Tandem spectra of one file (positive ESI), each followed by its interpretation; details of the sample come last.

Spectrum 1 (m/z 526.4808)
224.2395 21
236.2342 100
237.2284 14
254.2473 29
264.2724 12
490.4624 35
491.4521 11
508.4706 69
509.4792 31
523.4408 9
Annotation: Ion formula C32H64NO4+; adduct and structure open. Likely class: Sphingolipids. Estimated probability 0.99. Elutes at 9.0 min.
Peaks: m/z 236.2342 C16H30N+; m/z 254.2473 C16H32NO+; m/z 490.4624 C32H60NO2+ (2 H2O lost); m/z 508.4706 C32H62NO3+ (H2O lost)

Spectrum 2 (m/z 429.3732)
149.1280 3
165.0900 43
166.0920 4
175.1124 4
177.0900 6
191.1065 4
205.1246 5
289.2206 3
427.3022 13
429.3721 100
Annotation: Ion formula C29H49O2+; adduct and structure open. Estimated probability 0.92. Elutes at 9.1 min.
Peaks: m/z 165.0900 C10H13O2+; m/z 177.0900 C11H13O2+; m/z 191.1065 C12H15O2+; m/z 429.3721 C29H49O2+ precursor

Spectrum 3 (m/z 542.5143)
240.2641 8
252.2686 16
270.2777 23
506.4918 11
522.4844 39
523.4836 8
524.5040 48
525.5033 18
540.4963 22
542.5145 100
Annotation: C33H68NO4+; most likely C33H67NO4 as [M+H]+. No structure assigned. Likely class: Sphingolipids. Estimated probability 0.98. Elutes at 9.2 min.
Peaks: m/z 252.2686 C17H34N+; m/z 270.2777 C17H36NO+; m/z 506.4918 C33H64NO2+ (2 H2O lost); m/z 524.5040 C33H66NO3+ (H2O lost); m/z 542.5145 C33H68NO4+ precursor

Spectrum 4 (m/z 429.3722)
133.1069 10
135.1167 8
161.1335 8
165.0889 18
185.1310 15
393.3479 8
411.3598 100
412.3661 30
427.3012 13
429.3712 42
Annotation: Ion formula C29H49O2+; adduct and structure open. Estimated probability 0.98. Elutes at 8.3 min.
Peaks: m/z 135.1167 C10H15+; m/z 165.0889 C10H13O2+; m/z 185.1310 C14H17+; m/z 393.3479 C29H45+ (2 H2O lost); m/z 411.3598 C29H47O+ (H2O lost); m/z 429.3712 C29H49O2+ precursor

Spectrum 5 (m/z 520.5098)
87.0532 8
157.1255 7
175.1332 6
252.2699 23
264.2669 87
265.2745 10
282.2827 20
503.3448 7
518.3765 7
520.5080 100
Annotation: Ion formula C34H66NO2+; adduct and structure open. Likely class: Sphingolipids. Estimated probability 0.90. Elutes at 9.0 min.
Peaks: m/z 264.2669 C18H34N+; m/z 520.5080 C34H66NO2+ precursor

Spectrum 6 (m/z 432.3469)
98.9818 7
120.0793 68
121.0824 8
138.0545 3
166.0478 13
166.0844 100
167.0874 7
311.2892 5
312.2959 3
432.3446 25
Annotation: [M+H]+ of C27H45NO3; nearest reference c1ccccc1CC(NC(=O)CCCCCCCCCCCCCCCCC)C(=O)O, or a close isomer. Branching and double-bond position are not determined by this spectrum. Elutes at 8.0 min.
Peaks: m/z 120.0793 C8H10N+; m/z 166.0844 C9H12NO2+; m/z 432.3446 C27H46NO3+ precursor

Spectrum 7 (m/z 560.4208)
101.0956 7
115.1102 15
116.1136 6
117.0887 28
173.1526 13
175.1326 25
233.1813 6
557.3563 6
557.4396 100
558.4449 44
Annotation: No confident match or formula. Elutes at 8.5 min.

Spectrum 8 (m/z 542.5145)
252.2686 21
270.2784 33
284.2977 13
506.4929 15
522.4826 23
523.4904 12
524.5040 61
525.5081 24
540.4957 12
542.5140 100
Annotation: C33H68NO4+; most likely C33H67NO4 as [M+H]+. No structure assigned. Likely class: Sphingolipids. Estimated probability 0.96. Elutes at 9.1 min.
Peaks: m/z 252.2686 C17H34N+; m/z 270.2784 C17H36NO+; m/z 506.4929 C33H64NO2+ (2 H2O lost); m/z 524.5040 C33H66NO3+ (H2O lost); m/z 542.5140 C33H68NO4+ precursor

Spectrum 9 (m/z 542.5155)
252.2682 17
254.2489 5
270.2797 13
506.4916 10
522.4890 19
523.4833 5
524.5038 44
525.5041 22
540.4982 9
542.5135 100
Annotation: C33H68NO4+; most likely C33H67NO4 as [M+H]+. No structure assigned. Likely class: Sphingolipids. Estimated probability 0.96. Elutes at 9.1 min.
Peaks: m/z 252.2682 C17H34N+; m/z 506.4916 C33H64NO2+ (2 H2O lost); m/z 524.5038 C33H66NO3+ (H2O lost); m/z 542.5135 C33H68NO4+ precursor

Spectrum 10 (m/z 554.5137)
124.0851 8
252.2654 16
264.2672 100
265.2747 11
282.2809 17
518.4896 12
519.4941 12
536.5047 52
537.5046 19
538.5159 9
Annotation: C34H68NO4+; most likely C34H67NO4 as [M+H]+. No structure assigned. Estimated probability 0.97. Elutes at 9.2 min.
Peaks: m/z 252.2654 C17H34N+; m/z 264.2672 C18H34N+; m/z 518.4896 C34H64NO2+ (2 H2O lost)

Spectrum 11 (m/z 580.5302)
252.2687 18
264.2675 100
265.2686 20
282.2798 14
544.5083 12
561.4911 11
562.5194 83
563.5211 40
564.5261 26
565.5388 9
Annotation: C36H70NO4+; most likely C36H69NO4 as [M+H]+. No structure assigned. Likely class: Sphingolipids. Estimated probability 0.97. Elutes at 8.9 min.
Peaks: m/z 252.2687 C17H34N+; m/z 264.2675 C18H34N+; m/z 544.5083 C36H66NO2+ (2 H2O lost); m/z 562.5194 C36H68NO3+ (H2O lost)

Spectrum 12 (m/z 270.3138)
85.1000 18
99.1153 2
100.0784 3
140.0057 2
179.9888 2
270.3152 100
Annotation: Ion formula C18H40N+; adduct and structure open. Likely class: Organonitrogen compounds. Estimated probability 1.00. Elutes at 9.3 min.
Peaks: m/z 85.1000 C6H13+; m/z 99.1153 C7H15+; m/z 270.3152 C18H40N+ precursor

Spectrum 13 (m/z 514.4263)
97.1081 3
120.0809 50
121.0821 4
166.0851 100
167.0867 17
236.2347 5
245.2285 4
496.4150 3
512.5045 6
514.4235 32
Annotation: C33H56NO3+; most likely C33H55NO3 as [M+H]+. No structure assigned. Estimated probability 0.96. Elutes at 9.0 min.
Peaks: m/z 120.0809 C8H10N+; m/z 166.0851 C9H12NO2+; m/z 236.2347 C16H30N+; m/z 514.4235 C33H56NO3+ precursor

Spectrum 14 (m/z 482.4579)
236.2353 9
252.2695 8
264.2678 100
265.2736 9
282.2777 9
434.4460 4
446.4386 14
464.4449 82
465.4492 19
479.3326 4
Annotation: Fragments are those of a ceramide. Mass fits Cer 18:1;O2/12:0, C30H59NO3, as [M+H]+. Elutes at 8.8 min.
Peaks: m/z 236.2353 C16H30N+; m/z 264.2678 C18H34N+; m/z 282.2777 C18H36NO+; m/z 464.4449 C30H58NO2+ (H2O lost)

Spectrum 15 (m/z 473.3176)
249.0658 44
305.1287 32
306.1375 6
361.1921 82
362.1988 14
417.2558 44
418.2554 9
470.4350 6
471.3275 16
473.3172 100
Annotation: C29H46O3P+; most likely C29H45O3P as [M+H]+. No structure assigned. Likely class: Benzene and substituted derivatives. Estimated probability 0.90. Elutes at 8.4 min.
Possible structures for C29H45O3P [M+H]+ (probability): CC(C)(C)c1ccc(OP(C)(=O)Oc2ccc(C(C)(C)C)cc2C(C)(C)C)c(C(C)(C)C)c1, p=25%; bis(2,4-ditert-butylphenyl) methyl phosphite, COP(Oc1ccc(C(C)(C)C)cc1C(C)(C)C)Oc1ccc(C(C)(C)C)cc1C(C)(C)C, p=14%; Cc1cc(C(C)(C)C)c(OP(O)Oc2ccc(C(C)(C)C)cc2C(C)(C)C)c(C(C)(C)C)c1, p=11%; something else, p=50%
Peaks: m/z 249.0658 C13H14O3P+; m/z 305.1287 C17H22O3P+; m/z 361.1921 C21H30O3P+; m/z 417.2558 C25H38O3P+ (C4H8 lost); m/z 473.3172 C29H46O3P+ precursor

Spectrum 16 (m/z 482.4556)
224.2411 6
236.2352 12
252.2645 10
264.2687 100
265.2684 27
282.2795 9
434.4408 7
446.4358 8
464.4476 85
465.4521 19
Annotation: Head-group and chain ions give ceramide: Cer 18:1;O2/12:0, C30H59NO3, [M+H]+. Elutes at 8.8 min.
Peaks: m/z 236.2352 C16H30N+; m/z 264.2687 C18H34N+; m/z 282.2795 C18H36NO+; m/z 446.4358 C30H56NO+ (2 H2O lost)

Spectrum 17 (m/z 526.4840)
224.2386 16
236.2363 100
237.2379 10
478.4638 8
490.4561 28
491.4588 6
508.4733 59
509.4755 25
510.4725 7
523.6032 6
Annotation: Ion formula C32H64NO4+; adduct and structure open. Estimated probability 1.00. Elutes at 9.0 min.
Peaks: m/z 236.2363 C16H30N+; m/z 490.4561 C32H60NO2+ (2 H2O lost)

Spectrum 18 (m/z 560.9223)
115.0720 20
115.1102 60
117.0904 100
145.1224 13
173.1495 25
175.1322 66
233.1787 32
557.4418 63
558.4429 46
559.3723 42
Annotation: No annotation. Elutes at 8.6 min.

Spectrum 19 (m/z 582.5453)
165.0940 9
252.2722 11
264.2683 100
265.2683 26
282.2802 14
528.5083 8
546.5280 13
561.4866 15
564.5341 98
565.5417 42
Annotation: C36H72NO4+; most likely C36H71NO4 as [M+H]+. No structure assigned. Estimated probability 0.96. Elutes at 8.8 min.
Peaks: m/z 264.2683 C18H34N+; m/z 528.5083 C36H66NO+ (3 H2O lost); m/z 564.5341 C36H70NO3+ (H2O lost)

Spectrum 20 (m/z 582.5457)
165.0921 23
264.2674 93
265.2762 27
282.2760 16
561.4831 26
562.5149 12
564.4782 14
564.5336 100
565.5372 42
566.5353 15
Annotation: C36H72NO4+; most likely C36H71NO4 as [M+H]+. No structure assigned. Estimated probability 0.93. Elutes at 8.8 min.
Peaks: m/z 264.2674 C18H34N+; m/z 282.2760 C18H36NO+; m/z 564.5336 C36H70NO3+ (H2O lost)

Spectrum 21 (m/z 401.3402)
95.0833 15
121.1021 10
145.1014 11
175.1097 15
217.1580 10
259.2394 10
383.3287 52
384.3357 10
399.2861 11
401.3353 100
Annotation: Ion formula C27H45O2+; adduct and structure open. Likely class: Steroids and steroid derivatives. Estimated probability 1.00. Elutes at 8.4 min.
Possible structures for C27H44O2 [M+H]+ (probability): alfacalcidol, C=C1C(=CC=C2CCCC3(C)C2CCC3C(C)CCCC(C)C)CC(O)CC1O, p=25%; 7-Oxocholesterol, CC(C)CCCC(C)C1CCC2C3C(=O)C=C4CC(O)CCC4(C)C3CCC12C, p=11%; 7-Dehydrocholesterol 5,6-oxide, CC(C)CCCC(C)C1CCC2C3=CC4OC45CC(O)CCC5(C)C3CCC21C, p=6%; something else, p=58%
Peaks: m/z 145.1014 C11H13+; m/z 175.1097 C12H15O+; m/z 217.1580 C15H21O+; m/z 259.2394 C19H31+; m/z 383.3287 C27H43O+ (H2O lost); m/z 401.3353 C27H45O2+ precursor

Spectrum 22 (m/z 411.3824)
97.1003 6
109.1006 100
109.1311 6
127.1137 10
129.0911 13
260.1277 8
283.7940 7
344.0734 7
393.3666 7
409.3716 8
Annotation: Ion formula C26H51O3+; adduct and structure open. Estimated probability 0.96. Elutes at 8.4 min.
Peaks: m/z 97.1003 C7H13+; m/z 109.1006 C8H13+; m/z 129.0911 C7H13O2+; m/z 393.3666 C26H49O2+ (H2O lost)

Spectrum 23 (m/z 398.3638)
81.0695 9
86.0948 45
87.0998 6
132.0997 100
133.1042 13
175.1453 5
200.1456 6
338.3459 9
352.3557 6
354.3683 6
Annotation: C24H48NO3+; most likely C24H47NO3 as [M+H]+. No structure assigned. Likely class: Carboxylic acids and derivatives. Estimated probability 0.94. Elutes at 8.0 min.
Possible structures for C24H47NO3 [M+H]+ (probability): 4-methyl-2-(octadecanoylamino)pentanoic acid, CCCCCCCCCCCCCCCCCC(=O)NC(CC(C)C)C(=O)O, p=35%; 3-methyl-2-(octadecanoylamino)pentanoic acid, CCCCCCCCCCCCCCCCCC(=O)NC(C(=O)O)C(C)CC, p=5%; something else, p=60%
Peaks: m/z 81.0695 C6H9+; m/z 86.0948 C5H12N+; m/z 132.0997 C6H14NO2+; m/z 352.3557 C23H46NO+ (CH2O2 lost); m/z 354.3683 C23H48NO+ (CO2 lost)

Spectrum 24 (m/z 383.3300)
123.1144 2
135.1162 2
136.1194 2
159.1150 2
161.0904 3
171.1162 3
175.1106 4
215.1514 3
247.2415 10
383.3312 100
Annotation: Ion formula C27H43O+; adduct and structure open. Estimated probability 0.97. Elutes at 9.2 min.
Possible structures for C27H42O [M+H]+ (probability): CC(C)CCCC(C)C1CCC2C3=CC=C4CC(=O)CCC4(C)C3CCC21C, p=14%; C=C1CCC(=O)CC1=CC=C1CCCC2(C)C1CCC2C(C)CCCC(C)C, p=4%; something else, p=82%
Peaks: m/z 135.1162 C10H15+; m/z 159.1150 C12H15+; m/z 171.1162 C13H15+; m/z 175.1106 C12H15O+; m/z 247.2415 C18H31+; m/z 383.3312 C27H43O+ precursor

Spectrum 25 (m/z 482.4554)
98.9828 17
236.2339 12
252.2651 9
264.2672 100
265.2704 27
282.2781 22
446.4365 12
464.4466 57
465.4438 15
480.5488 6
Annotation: Cer 18:1;O2/12:0, C30H59NO3, [M+H]+; ceramide by its class-specific fragments. Elutes at 8.8 min.
Peaks: m/z 236.2339 C16H30N+; m/z 252.2651 C17H34N+; m/z 264.2672 C18H34N+; m/z 282.2781 C18H36NO+; m/z 464.4466 C30H58NO2+ (H2O lost)

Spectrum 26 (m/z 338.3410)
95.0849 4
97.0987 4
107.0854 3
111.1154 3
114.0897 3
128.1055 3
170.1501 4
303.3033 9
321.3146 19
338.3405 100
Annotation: C22H44NO+; most likely C22H43NO as [M+H]+. No structure assigned. Estimated probability 0.97. Elutes at 8.4 min.
Peaks: m/z 95.0849 C7H11+; m/z 107.0854 C8H11+; m/z 111.1154 C8H15+; m/z 114.0897 C6H12NO+; m/z 128.1055 C7H14NO+; m/z 303.3033 C22H39+ (H2O + NH3 lost); m/z 321.3146 C22H41O+ (NH3 lost); m/z 338.3405 C22H44NO+ precursor

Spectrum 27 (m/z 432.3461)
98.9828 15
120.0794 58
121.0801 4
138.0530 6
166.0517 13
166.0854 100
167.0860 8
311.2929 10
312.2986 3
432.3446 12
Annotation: Level 3: C27H45NO3 | [M+H]+ | CCCCCCCCCCCCCCCCCC(=O)NC(Cc1ccccc1)C(=O)O or isomer Branching and double-bond position are not determined by this spectrum. Elutes at 8.0 min.
Peaks: m/z 120.0794 C8H10N+; m/z 138.0530 C7H8NO2+; m/z 166.0854 C9H12NO2+; m/z 432.3446 C27H46NO3+ precursor

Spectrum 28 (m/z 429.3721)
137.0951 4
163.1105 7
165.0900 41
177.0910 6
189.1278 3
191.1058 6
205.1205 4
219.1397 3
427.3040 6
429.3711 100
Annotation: Ion formula C29H49O2+; adduct and structure open. Estimated probability 0.96. Elutes at 9.1 min.
Peaks: m/z 137.0951 C9H13O+; m/z 163.1105 C11H15O+; m/z 165.0900 C10H13O2+; m/z 177.0910 C11H13O2+; m/z 191.1058 C12H15O2+; m/z 205.1205 C13H17O2+; m/z 429.3711 C29H49O2+ precursor

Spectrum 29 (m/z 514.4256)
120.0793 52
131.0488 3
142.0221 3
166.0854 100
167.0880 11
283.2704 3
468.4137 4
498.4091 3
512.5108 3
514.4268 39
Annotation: C33H56NO3+; most likely C33H55NO3 as [M+H]+. No structure assigned. Likely class: Carboxylic acids and derivatives. Estimated probability 0.96. Elutes at 9.0 min.
Peaks: m/z 120.0793 C8H10N+; m/z 166.0854 C9H12NO2+; m/z 514.4268 C33H56NO3+ precursor

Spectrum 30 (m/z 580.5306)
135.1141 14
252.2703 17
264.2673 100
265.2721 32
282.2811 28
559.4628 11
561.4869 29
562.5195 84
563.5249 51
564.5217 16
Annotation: C36H70NO4+; most likely C36H69NO4 as [M+H]+. No structure assigned. Likely class: Sphingolipids. Estimated probability 0.94. Elutes at 8.9 min.
Peaks: m/z 264.2673 C18H34N+; m/z 562.5195 C36H68NO3+ (H2O lost)

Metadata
Species: Homo sapiens
Acquired on: maXis
Study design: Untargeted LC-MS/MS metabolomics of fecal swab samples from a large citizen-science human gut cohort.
Material: feces
Extract: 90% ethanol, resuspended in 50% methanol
Clinical group: unhealthy (not otherwise specified)
Project: AmericanGut3K dataset
Keywords: Fecal
Repository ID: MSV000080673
